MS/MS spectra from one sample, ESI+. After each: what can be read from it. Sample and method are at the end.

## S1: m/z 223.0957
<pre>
223.0959 <63> "C12H15O4+ (precursor)"
205.0864 <219>
187.0749 <204> "C12H11O2+"
178.0937 <114>
177.0903 <999> "C11H13O2+"
176.0832 <29>
175.0745 <73> "C11H11O2+"
163.0741 <359> "C10H11O2+"
162.0674 <795> "C10H10O2+•"
161.0588 <69> "C10H9O2+"
159.0801 <300> "C11H11O+"
149.0956 <283> "C10H13O+"
149.0595 <27>
147.0457 <34>
145.0620 <27>
144.0558 <62>
135.0796 <65> "C9H11O+"
134.0726 <28>
131.0850 <69> "C10H11+"
131.0473 <55>
129.0683 <32>
121.0641 <284> "C8H9O+"
116.0618 <53>
115.0533 <36>
109.0638 <100> "C7H9O+"
107.0487 <39>
105.0685 <33>
91.0544 <70> "C7H7+"
</pre>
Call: Ion formula C12H15O4+; adduct and structure open. tR 169 s.

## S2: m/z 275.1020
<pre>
257.0935 <46>
245.1263 <55>
239.0816 <192>
229.0982 <31>
213.0720 <28>
212.0705 <42> "C13H10NO2+"
190.0498 <139> "C10H8NO3+"
185.0778 <34>
184.0752 <182> "C12H10NO+"
175.0846 <101>
173.0687 <38>
172.0390 <115> "C10H6NO2+"
163.0590 <80>
162.0546 <999> "C9H8NO2+"
156.0800 <72> "C11H10N+"
148.0737 <66>
146.0589 <31>
145.0470 <38>
144.0434 <468> "C9H6NO+"
132.0801 <86> "C9H10N+"
118.0640 <37>
117.0327 <37>
116.0485 <35>
112.0390 <27>
107.0474 <148>
91.0536 <134> "C7H7+"
89.0392 <51>
84.0439 <98> "C4H6NO+"
</pre>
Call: Ion C14H15N2O4+, likely [M+H]+ of C14H14N2O4; structure open. tR 172 s.

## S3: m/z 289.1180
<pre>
261.1231 <117> "C14H17N2O3+"
160.0752 <84> "C10H10NO+"
133.0832 <104>
132.0799 <999> "C9H10N+"
131.0696 <30>
130.0645 <186> "C9H8N+"
117.0564 <135> "C8H7N+•"
115.0537 <90> "C9H7+"
105.0690 <40>
102.0547 <36>
91.0536 <84> "C7H7+"
</pre>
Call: Tentative composition C15H17N2O4+. tR 175 s.
Structure candidates for C15H16N2O4 [M+H]+, most likely first: CN1C(=O)C2(O)C(O)CCN2C(=O)C1=Cc1ccccc1 (21%); none of these (79%)

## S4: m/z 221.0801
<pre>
221.0805 <286> "C12H13O4+ (precursor)"
203.0698 <57> "C12H11O3+"
193.0857 <643> "C11H13O3+"
191.0335 <177> "C10H7O4+"
179.0343 <134>
178.0640 <97>
177.0536 <75> "C10H9O3+"
176.0783 <62>
175.0749 <999> "C11H11O2+"
163.0381 <111> "C9H7O3+"
161.0566 <72>
160.0516 <370> "C10H8O2+•"
158.0689 <70>
157.0645 <286> "C11H9O+"
151.0747 <184> "C9H11O2+"
151.0387 <64> "C8H7O3+"
147.0802 <189> "C10H11O+"
137.0593 <88> "C8H9O2+"
133.0639 <71> "C9H9O+"
132.0555 <68>
131.0471 <64>
129.0687 <441> "C10H9+"
128.0615 <172> "C10H8+•"
123.0438 <136>
119.0842 <94> "C9H11+"
117.0693 <67> "C9H9+"
105.0681 <153>
91.0537 <94> "C7H7+"
</pre>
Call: Ion C12H13O4+, likely [M+H]+ of C12H12O4; structure open. tR 178 s.

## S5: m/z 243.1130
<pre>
243.1131 <205> "C14H15N2O2+ (precursor)"
216.1213 <153>
215.1176 <999> "C13H15N2O+"
205.0835 <44>
198.0632 <39>
187.1227 <116> "C12H15N2+"
180.0218 <46>
177.0895 <225> "C11H13O2+"
172.1103 <31>
170.0938 <44>
166.0073 <31>
155.0837 <30>
149.0954 <40>
146.0583 <104>
144.0826 <22>
137.0697 <87> "C7H9N2O+"
136.0775 <24>
130.0641 <54> "C9H8N+"
128.0480 <24>
125.0676 <39>
123.0777 <30>
119.0850 <29>
118.0651 <219> "C8H8N+"
109.0643 <29>
105.0702 <23>
92.0554 <32>
91.0539 <629> "C7H7+"
70.0651 <215> "C4H8N+"
</pre>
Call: Ion formula C14H15N2O2+; adduct and structure open. tR 182 s.
Structure candidates, most likely first: O=C1NC(=Cc2ccccc2)C(=O)N2CCCC12 as [M+H]+ (14%); Penicillatide B, O=C1NC(O)(Cc2ccccc2)C(=O)N2CCCC12 as [M+H-H2O]+ (4%); 3-benzylidene-6-propylidenepiperazine-2,5-dione, CCC=c1[nH]c(=O)c(=Cc2ccccc2)[nH]c1=O as [M+H]+ (3%); none of these (79%)

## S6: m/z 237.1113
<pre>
237.1112 <79> "C13H17O4+ (precursor)"
194.0891 <86>
193.0856 <999> "C11H13O3+"
179.0683 <34>
178.0614 <53>
177.0529 <34>
165.0897 <36>
163.0396 <22>
161.0585 <115> "C10H9O2+"
160.0531 <20>
153.0565 <26>
150.0664 <184> "C9H10O2+•"
149.0601 <82>
136.0495 <38>
133.0640 <117> "C9H9O+"
131.0872 <21>
131.0512 <21>
123.0818 <22>
122.0735 <22>
121.0639 <27>
115.0536 <26>
105.0692 <95> "C8H9+"
</pre>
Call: Ion C13H17O4+, likely [M+H]+ of C13H16O4; structure open. tR 184 s.

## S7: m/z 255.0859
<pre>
210.0841 <97>
209.0804 <999> "C11H13O4+"
193.0483 <30>
181.0480 <43> "C9H9O4+"
179.0331 <122> "C9H7O4+"
167.0334 <173> "C8H7O4+"
163.0741 <24>
153.0533 <32>
145.0640 <47> "C10H9O+"
140.0426 <62>
139.0380 <732> "C7H7O3+"
117.0691 <44> "C9H9+"
111.0432 <28>
</pre>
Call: Ion formula C12H15O6+; adduct and structure open. tR 189 s.

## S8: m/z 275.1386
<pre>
275.1379 <25> "C15H19N2O3+ (precursor)"
258.1330 <65>
257.1286 <248>
247.1426 <63> "C14H19N2O2+"
246.1286 <53>
245.1302 <191>
229.1332 <109> "C14H17N2O+"
216.0920 <28>
215.0822 <63>
209.0814 <51>
188.0917 <82>
187.0864 <508> "C11H11N2O+"
177.1016 <168> "C10H13N2O+"
165.0656 <42> "C8H9N2O2+"
159.0893 <69>
148.0683 <26>
147.0615 <32>
146.0603 <43>
137.0936 <30>
133.0831 <54>
132.0800 <999> "C9H10N+"
130.0645 <85> "C9H8N+"
118.0634 <26>
117.0565 <71>
115.0514 <29>
92.0570 <44>
91.0537 <666> "C7H7+"
71.0485 <48> "C4H7O+"
</pre>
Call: Ion formula C15H19N2O3+; adduct and structure open. tR 189 s.

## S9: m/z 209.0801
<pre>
209.0805 <520> "C11H13O4+ (precursor)"
193.0508 <66>
181.0459 <39>
180.0380 <38>
179.0337 <236> "C9H7O4+"
167.0680 <26>
167.0329 <169> "C8H7O4+"
166.0567 <35>
166.0262 <29>
165.0544 <281> "C9H9O3+"
153.0532 <73> "C8H9O3+"
147.0458 <22>
145.0648 <41> "C10H9O+"
140.0425 <72>
139.0383 <999> "C7H7O3+"
138.0317 <44>
137.0596 <228> "C8H9O2+"
136.0132 <45>
121.0291 <23>
117.0701 <96> "C9H9+"
115.0527 <75> "C9H7+"
113.0205 <38>
111.0434 <60> "C6H7O2+"
108.0199 <41>
107.0474 <37>
105.0449 <23>
93.0674 <23>
91.0540 <62> "C7H7+"
</pre>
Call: Ion formula C11H13O4+; adduct and structure open. tR 189 s.

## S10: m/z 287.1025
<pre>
271.0993 <99>
269.0954 <53>
259.1072 <70> "C14H15N2O3+"
247.0996 <57>
241.0960 <58> "C14H13N2O2+"
229.0910 <69>
201.0990 <58>
173.1059 <93> "C11H13N2+"
172.0754 <60> "C11H10NO+"
165.0646 <85> "C8H9N2O2+"
160.0734 <50>
151.0493 <198> "C7H7N2O2+"
149.0710 <70> "C8H9N2O+"
144.0808 <118> "C10H10N+"
135.0787 <53>
133.0831 <120>
132.0799 <999> "C9H10N+"
131.0694 <60>
130.0644 <236> "C9H8N+"
124.0797 <50>
123.0787 <108>
117.0568 <223> "C8H7N+•"
115.0544 <112> "C9H7+"
111.0462 <49>
109.0616 <50>
105.0678 <56>
97.0633 <59>
91.0522 <124>
</pre>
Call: Tentative composition C15H15N2O4+. tR 195 s.

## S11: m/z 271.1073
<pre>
271.1089 <70> "C15H15N2O3+ (precursor)"
253.0961 <23>
240.0652 <22>
212.0709 <26>
196.0750 <52> "C13H10NO+"
181.0554 <76>
180.0524 <999> "C8H8N2O3+•"
179.0447 <120> "C8H7N2O3+"
168.0800 <74> "C12H10N+"
167.0720 <22>
166.0324 <31>
165.0287 <412> "C7H5N2O3+"
152.0566 <44>
151.0495 <66> "C7H7N2O2+"
150.0906 <21>
138.0180 <45> "C6H4NO3+"
137.0341 <55> "C6H5N2O2+"
125.0699 <28>
107.0594 <36>
94.0281 <342> "C5H4NO+"
92.0570 <20>
91.0537 <306> "C7H7+"
</pre>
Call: Ion C15H15N2O3+, likely [M+H]+ of C15H14N2O3; structure open. tR 201 s.
Structure candidates for C15H14N2O3 [M+H]+, most likely first: CN1C(=O)c2cccn2C(=O)C1(O)Cc1ccccc1 (in silico) (12%); none of these (88%)

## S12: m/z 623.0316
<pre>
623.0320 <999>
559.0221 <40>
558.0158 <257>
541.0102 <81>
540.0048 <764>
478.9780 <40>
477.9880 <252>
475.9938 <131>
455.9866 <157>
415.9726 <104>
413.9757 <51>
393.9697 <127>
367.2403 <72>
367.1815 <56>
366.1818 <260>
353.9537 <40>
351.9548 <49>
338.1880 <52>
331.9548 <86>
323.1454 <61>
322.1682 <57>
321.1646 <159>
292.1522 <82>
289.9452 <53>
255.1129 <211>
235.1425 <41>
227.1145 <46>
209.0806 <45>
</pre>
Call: No confident match or formula. tR 206 s.

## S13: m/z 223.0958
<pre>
223.0969 <54> "C12H15O4+ (precursor)"
193.0844 <26>
180.0732 <79>
179.0701 <999> "C10H11O3+"
175.0747 <47> "C11H11O2+"
164.0461 <24>
161.0589 <74> "C10H9O2+"
160.0517 <32>
151.0761 <55>
151.0379 <23>
147.0797 <25>
143.0484 <35>
133.0638 <114> "C9H9O+"
129.0688 <28>
123.0424 <26>
115.0536 <28>
105.0689 <137> "C8H9+"
79.0541 <23>
</pre>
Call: Ion C12H15O4+, likely [M+H]+ of C12H14O4; structure open. tR 208 s.

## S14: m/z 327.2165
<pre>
291.1970 <488>
273.1844 <645> "C18H25O2+"
245.1888 <248> "C17H25O+"
213.1627 <446> "C16H21+"
175.1468 <364> "C13H19+"
171.1162 <316> "C13H15+"
163.1475 <999> "C12H19+"
161.1312 <452> "C12H17+"
161.0966 <258>
159.1152 <350> "C12H15+"
157.1002 <414> "C12H13+"
149.1319 <261> "C11H17+"
147.1160 <482> "C11H15+"
145.1010 <546> "C11H13+"
143.0857 <424> "C11H11+"
135.1155 <319> "C10H15+"
133.1006 <785> "C10H13+"
131.0844 <563> "C10H11+"
129.0687 <290> "C10H9+"
121.1007 <953> "C9H13+"
119.0850 <303> "C9H11+"
109.1001 <510> "C8H13+"
107.0849 <798> "C8H11+"
105.0687 <361> "C8H9+"
95.0847 <726> "C7H11+"
93.0694 <587> "C7H9+"
81.0693 <524> "C6H9+"
79.0540 <266> "C6H7+"
</pre>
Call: Ion C18H31O5+, likely [M+H]+ of C18H30O5; structure open. tR 213 s.
Structure candidates for C18H30O5 [M+H]+, most likely first: CC1C(O)C=C2CCCCC2C1CCC(O)CC(O)CC(=O)O (12%); 3,5-dihydroxy-12-(6-methyloxan-2-yl)dodeca-6,9-dienoic acid, CC1CCCC(CCC=CCC=CC(O)CC(O)CC(=O)O)O1 (5%); none of these (83%)

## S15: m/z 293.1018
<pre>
247.0957 <53> "C14H15O4+"
233.0807 <48> "C13H13O4+"
220.0687 <36>
219.0651 <231> "C12H11O4+"
203.1063 <45> "C13H15O2+"
189.0565 <23>
186.0747 <27>
177.0525 <21>
176.0786 <97>
175.0748 <999> "C11H11O2+"
161.0589 <38>
146.0687 <29>
145.0639 <234> "C10H9O+"
</pre>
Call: Ion C15H17O6+, likely [M+H]+ of C15H16O6; structure open. tR 213 s.
Structure candidates for C15H16O6 [M+H]+, most likely first: COc1c(C)c2c(c(O)c1CC=C(C)C(=O)O)C(=O)OC2 (16%); COc1c(C)c2c(c3c1CC(C(C)C(=O)O)O3)C(=O)OC2 (in silico) (12%); none of these (72%)

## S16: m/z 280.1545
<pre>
280.1541 <700> "C15H22NO4+ (precursor)"
262.1435 <381> "C15H20NO3+"
236.1617 <170>
235.1516 <144>
234.1486 <899> "C14H20NO2+"
216.1379 <577> "C14H18NO+"
210.0744 <282> "C10H12NO4+"
196.0584 <186>
192.1015 <173> "C11H14NO2+"
190.1591 <434>
189.1464 <159>
188.1431 <999> "C13H18N+"
186.0765 <204>
180.1018 <210> "C10H14NO2+"
178.0862 <280> "C10H12NO2+"
174.0912 <228> "C11H12NO+"
168.0651 <154> "C8H10NO3+"
166.0860 <203> "C9H12NO2+"
162.0901 <366> "C10H12NO+"
160.0756 <150> "C10H10NO+"
154.0842 <170>
152.0696 <298> "C8H10NO2+"
150.0904 <185> "C9H12NO+"
150.0551 <211> "C8H8NO2+"
148.0754 <313> "C9H10NO+"
146.0959 <237> "C10H12N+"
134.0957 <351> "C9H12N+"
132.0799 <165> "C9H10N+"
</pre>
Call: Ion formula C15H22NO4+; adduct and structure open. tR 217 s.

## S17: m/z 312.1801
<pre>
294.1697 <137> "C16H24NO4+"
278.1750 <45>
260.1647 <32>
252.1593 <31>
251.1642 <37>
234.1486 <156> "C14H20NO2+"
233.1540 <33>
217.1208 <36>
198.1111 <107> "C10H16NO3+"
191.1056 <37>
187.0787 <77>
186.0752 <999> "C8H12NO4+"
180.1010 <31>
169.0687 <50>
168.0649 <639> "C8H10NO3+"
154.0856 <72> "C8H12NO2+"
153.0905 <49> "C9H13O2+"
143.0866 <41>
142.0852 <520> "C7H12NO2+"
141.0529 <87> "C7H9O3+"
140.0701 <40>
135.0794 <32>
125.0950 <87> "C8H13O+"
125.0590 <38>
123.0426 <98>
109.1003 <30>
97.0641 <43> "C6H9O+"
83.0488 <40>
</pre>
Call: Ion formula C16H26NO5+; adduct and structure open. tR 222 s.

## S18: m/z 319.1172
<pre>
301.1096 <177>
283.0957 <201> "C17H15O4+"
274.1184 <131> "C16H18O4+•"
273.1107 <957> "C16H17O4+"
268.0717 <116> "C16H12O4+•"
255.1008 <615> "C16H15O3+"
227.1044 <370>
222.0496 <115>
221.0439 <999> "C11H9O5+"
217.0484 <188> "C12H9O4+"
212.0831 <111> "C14H12O2+•"
207.0612 <230>
205.0490 <349> "C11H9O4+"
194.0531 <119>
193.0505 <471>
191.1048 <97> "C12H15O2+"
176.0397 <102>
175.0368 <938>
147.0781 <100>
147.0410 <125>
135.1130 <104>
125.0232 <95> "C6H5O3+"
121.0966 <113>
121.0655 <104>
119.0461 <207>
109.0648 <157> "C7H9O+"
101.0586 <142> "C5H9O2+"
97.0620 <182>
</pre>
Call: Ion formula C17H19O6+; adduct and structure open. tR 222 s.

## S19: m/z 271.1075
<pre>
212.0706 <106> "C13H10NO2+"
197.0816 <104>
196.0759 <485>
195.1014 <127>
181.0560 <155>
180.1005 <211>
180.0525 <999> "C8H8N2O3+•"
179.0429 <312>
169.0821 <85>
168.0807 <514> "C12H10N+"
167.0730 <176> "C12H9N+•"
166.0331 <92>
165.0280 <625> "C7H5N2O3+"
149.1346 <85>
149.0936 <83>
144.0439 <186> "C9H6NO+"
137.0603 <107>
137.0345 <85> "C6H5N2O2+"
134.0976 <319>
133.1004 <82>
123.0792 <223>
121.1012 <116>
111.0798 <126> "C7H11O+"
109.1010 <150>
95.0857 <116> "C7H11+"
94.0280 <718> "C5H4NO+"
91.0542 <333> "C7H7+"
81.0704 <126> "C6H9+"
</pre>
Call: Ion C15H15N2O3+, likely [M+H]+ of C15H14N2O3; structure open. tR 222 s.

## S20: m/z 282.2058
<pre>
282.2040 <230> "C16H28NO3+ (precursor)"
264.1952 <469> "C16H26NO2+"
262.1786 <172>
246.1876 <205>
206.1535 <584> "C13H20NO+"
196.1332 <141> "C11H18NO2+"
180.1390 <111>
180.1009 <221> "C10H14NO2+"
168.0624 <105>
154.1204 <214>
154.0855 <999> "C8H12NO2+"
152.0720 <246>
150.0526 <131>
147.1160 <225> "C11H15+"
145.1028 <124>
137.0953 <486> "C9H13O+"
135.0796 <157> "C9H11O+"
133.0992 <153>
126.0894 <154>
124.0755 <137> "C7H10NO+"
123.0810 <126>
119.0843 <194> "C9H11+"
109.1005 <258> "C8H13+"
109.0644 <204> "C7H9O+"
107.0850 <277> "C8H11+"
97.0657 <112>
83.0852 <160> "C6H11+"
81.0699 <178> "C6H9+"
</pre>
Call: Ion C16H28NO3+, likely [M+H]+ of C16H27NO3; structure open. tR 224 s.

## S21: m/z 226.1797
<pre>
209.0819 <48>
180.0712 <75>
163.1094 <29>
149.0972 <60>
139.0396 <92>
139.0072 <41>
137.0232 <35>
130.9759 <30>
125.0597 <46> "C7H9O2+"
123.0803 <162>
111.0428 <47> "C6H7O2+"
110.0674 <64>
109.0649 <731> "C7H9O+"
105.0678 <37>
105.0434 <72>
95.0495 <35>
93.0697 <43> "C7H9+"
91.0556 <35>
82.0734 <71>
81.0695 <999> "C6H9+"
79.0538 <941> "C6H7+"
77.0389 <68> "C6H5+"
</pre>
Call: Ion formula C13H24NO2+; adduct and structure open. tR 228 s.

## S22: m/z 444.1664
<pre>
240.0760 <55> "C13H10N3O2+"
229.0805 <46>
228.0764 <252> "C12H10N3O2+"
200.0883 <104>
199.0861 <597> "C12H11N2O+"
172.0942 <129>
171.0910 <999> "C11H11N2+"
169.0782 <23>
154.0643 <36> "C11H8N+"
144.0800 <65> "C10H10N+"
</pre>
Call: BRD-K35234321-001-01-9, C24H21N5O4, [M+H]+, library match (level 2). SMILES CC1C(=O)N2c3ccccc3C3(O)CC4C(=O)NC(C)(c5nc6ccccc6c(=O)n54)N1C23. tR 228 s.

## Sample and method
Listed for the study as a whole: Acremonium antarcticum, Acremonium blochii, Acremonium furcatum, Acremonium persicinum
Mass spectrometer: impact HD
Preparation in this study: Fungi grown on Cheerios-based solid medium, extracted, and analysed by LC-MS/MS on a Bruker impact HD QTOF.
Medium: Cheerios-based medium
Material: fungal culture extract
Data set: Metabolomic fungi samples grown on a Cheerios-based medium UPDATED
